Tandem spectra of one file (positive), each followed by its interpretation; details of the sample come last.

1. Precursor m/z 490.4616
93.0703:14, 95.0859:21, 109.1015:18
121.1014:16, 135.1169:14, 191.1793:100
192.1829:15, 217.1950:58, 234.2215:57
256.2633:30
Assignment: Ion formula probably C32H60NO2+. Another ion of the same compound would help confirm this. Elutes at 714 s.
Peak assignments: m/z 93.0703 C7H9+; m/z 95.0859 C7H11+; m/z 109.1015 C8H13+; m/z 191.1793 C14H23+; m/z 217.1950 C16H25+; m/z 234.2215 C16H28N+; m/z 256.2633 C16H34NO+

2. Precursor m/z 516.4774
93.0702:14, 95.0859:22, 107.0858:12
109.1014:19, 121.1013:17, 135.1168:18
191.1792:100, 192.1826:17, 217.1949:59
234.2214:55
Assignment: Ion formula probably C34H62NO2+. Elutes at 719 s.
Peak assignments: m/z 93.0702 C7H9+; m/z 95.0859 C7H11+; m/z 107.0858 C8H11+; m/z 109.1014 C8H13+; m/z 191.1792 C14H23+; m/z 217.1949 C16H25+; m/z 234.2214 C16H28N+

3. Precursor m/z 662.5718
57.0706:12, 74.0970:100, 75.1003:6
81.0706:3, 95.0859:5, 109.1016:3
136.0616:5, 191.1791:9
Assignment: Composition C41H76NO5+; not identified further. Elutes at 727 s.
Peak assignments: m/z 57.0706 C4H9+; m/z 95.0859 C7H11+; m/z 191.1791 C14H23+

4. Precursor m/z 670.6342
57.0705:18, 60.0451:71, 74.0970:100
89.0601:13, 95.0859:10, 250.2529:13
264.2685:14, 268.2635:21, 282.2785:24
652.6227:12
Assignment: [M+H]+ of Cer 41:0;O4, C41H83NO5. Elutes at 741 s.
Peak assignments: m/z 57.0705 C4H9+; m/z 60.0451 C2H6NO+; m/z 74.0970 C4H12N+; m/z 95.0859 C7H11+; m/z 250.2529 C17H32N+; m/z 264.2685 C18H34N+; m/z 268.2635 C17H34NO+

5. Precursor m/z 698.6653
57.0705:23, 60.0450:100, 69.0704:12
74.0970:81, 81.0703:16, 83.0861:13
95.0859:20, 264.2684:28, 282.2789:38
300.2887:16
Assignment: Likely formula C43H87NO5 ([M+H]+, ion C43H88NO5+). Elutes at 774 s.
Peak assignments: m/z 57.0705 C4H9+; m/z 60.0450 C2H6NO+; m/z 69.0704 C5H9+; m/z 74.0970 C4H12N+; m/z 81.0703 C6H9+; m/z 83.0861 C6H11+; m/z 95.0859 C7H11+; m/z 264.2684 C18H34N+; m/z 282.2789 C18H36NO+

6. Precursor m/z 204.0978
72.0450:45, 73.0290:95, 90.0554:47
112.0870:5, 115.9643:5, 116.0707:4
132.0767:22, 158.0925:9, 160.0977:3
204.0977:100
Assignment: Ion formula probably C7H14N3O4+. Elutes at 814 s.
Peak assignments: m/z 72.0450 C3H6NO+ (C4H8N2O3 lost); m/z 73.0290 C3H5O2+ (C4H9N3O2 lost); m/z 90.0554 C3H8NO2+ (C4H6N2O2 lost); m/z 112.0870 C5H10N3+ (C2H4O4 lost); m/z 116.0707 C5H10NO2+ (C2H4N2O2 lost); m/z 132.0767 C4H10N3O2+ (C3H4O2 lost); m/z 158.0925 C6H12N3O2+ (CH2O2 lost); m/z 204.0977 C7H14N3O4+ (precursor)

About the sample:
Source given for the study: environmental samples
Instrument: Q Exactive HF
Preparation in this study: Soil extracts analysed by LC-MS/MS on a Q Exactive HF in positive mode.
Setting: forest
Material: forest soil
Method: positive mode LC-MS/MS, Q Exactive HF
Project: Tuebingen Forest Soil Meta-Metabolome
